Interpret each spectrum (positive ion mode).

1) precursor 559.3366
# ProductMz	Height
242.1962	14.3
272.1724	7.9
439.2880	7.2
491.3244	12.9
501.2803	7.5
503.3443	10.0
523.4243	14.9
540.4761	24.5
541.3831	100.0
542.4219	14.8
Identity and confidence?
Unknown. tR 441 s.

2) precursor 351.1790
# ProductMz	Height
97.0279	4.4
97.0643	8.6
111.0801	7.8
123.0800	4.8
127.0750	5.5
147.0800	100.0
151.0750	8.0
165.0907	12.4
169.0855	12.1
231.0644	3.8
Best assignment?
Ion formula C19H27O6+; adduct and structure open. Confidence 0.99. tR 469 s.
Annotated peaks: 97.0279: C5H5O2+; 97.0643: C6H9O+; 111.0801: C7H11O+; 123.0800: C8H11O+; 127.0750: C7H11O2+; 147.0800: C10H11O+; 151.0750: C9H11O2+; 165.0907: C10H13O2+; 169.0855: C9H13O3+

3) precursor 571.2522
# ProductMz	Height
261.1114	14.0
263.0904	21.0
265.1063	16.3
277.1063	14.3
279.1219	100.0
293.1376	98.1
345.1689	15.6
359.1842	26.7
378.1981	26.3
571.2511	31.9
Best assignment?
Ion formula probably C31H39O10+. Confidence 0.74. tR 496 s.
Annotated peaks: 261.1114: C15H17O4+; 263.0904: C14H15O5+; 265.1063: C14H17O5+; 277.1063: C15H17O5+; 279.1219: C15H19O5+; 293.1376: C16H21O5+; 345.1689: C20H25O5+; 359.1842: C21H27O5+; 378.1981: C28H26O+•; 571.2511: C31H39O10+ (precursor)

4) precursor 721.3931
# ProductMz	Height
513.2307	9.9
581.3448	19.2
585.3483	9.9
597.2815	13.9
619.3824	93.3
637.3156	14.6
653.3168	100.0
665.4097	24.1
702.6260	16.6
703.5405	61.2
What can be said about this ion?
No confident match or formula. tR 615 s.

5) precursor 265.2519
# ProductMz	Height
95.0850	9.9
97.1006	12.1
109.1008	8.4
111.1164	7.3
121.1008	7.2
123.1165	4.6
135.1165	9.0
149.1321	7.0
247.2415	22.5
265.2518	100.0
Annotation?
Ion formula C18H33O+; adduct and structure open. Confidence 1.00. tR 615 s.
Annotated peaks: 95.0850: C7H11+; 97.1006: C7H13+; 109.1008: C8H13+; 111.1164: C8H15+; 121.1008: C9H13+; 123.1165: C9H15+; 135.1165: C10H15+; 149.1321: C11H17+; 247.2415: C18H31+ loss of H2O; 265.2518: C18H33O+ (precursor)

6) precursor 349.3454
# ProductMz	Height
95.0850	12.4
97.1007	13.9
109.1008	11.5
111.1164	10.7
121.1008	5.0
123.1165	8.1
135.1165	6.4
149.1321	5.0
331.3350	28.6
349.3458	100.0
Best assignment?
Ion formula C24H45O+; adduct and structure open. Confidence 1.00. tR 650 s.
Annotated peaks: 95.0850: C7H11+; 97.1007: C7H13+; 109.1008: C8H13+; 111.1164: C8H15+; 121.1008: C9H13+; 123.1165: C9H15+; 135.1165: C10H15+; 149.1321: C11H17+; 331.3350: C24H43+ loss of H2O; 349.3458: C24H45O+ (precursor)

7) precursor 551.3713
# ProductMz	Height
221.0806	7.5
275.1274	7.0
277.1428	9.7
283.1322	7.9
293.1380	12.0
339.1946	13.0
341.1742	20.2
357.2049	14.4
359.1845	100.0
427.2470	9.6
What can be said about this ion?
Ion formula probably C35H51O5+. Confidence 0.76. tR 655 s.
Annotated peaks: 221.0806: C12H13O4+; 275.1274: C16H19O4+; 277.1428: C16H21O4+; 283.1322: C18H19O3+; 293.1380: C16H21O5+; 339.1946: C22H27O3+; 341.1742: C21H25O4+; 357.2049: C22H29O4+; 359.1845: C21H27O5+; 427.2470: C26H35O5+

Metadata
Source given for the study: soil microbial community
Mass spectrometer: LTQ Orbitrap Velos Pro
Preparation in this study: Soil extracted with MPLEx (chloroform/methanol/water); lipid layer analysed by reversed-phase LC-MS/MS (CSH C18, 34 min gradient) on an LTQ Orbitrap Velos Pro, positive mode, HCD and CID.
Material: arid grassland soil
Treatment: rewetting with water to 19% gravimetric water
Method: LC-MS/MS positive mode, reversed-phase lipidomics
Time: 90 min after wet-up
Title: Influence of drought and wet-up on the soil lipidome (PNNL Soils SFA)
Tags: soil lipidomics, drought, wet-up
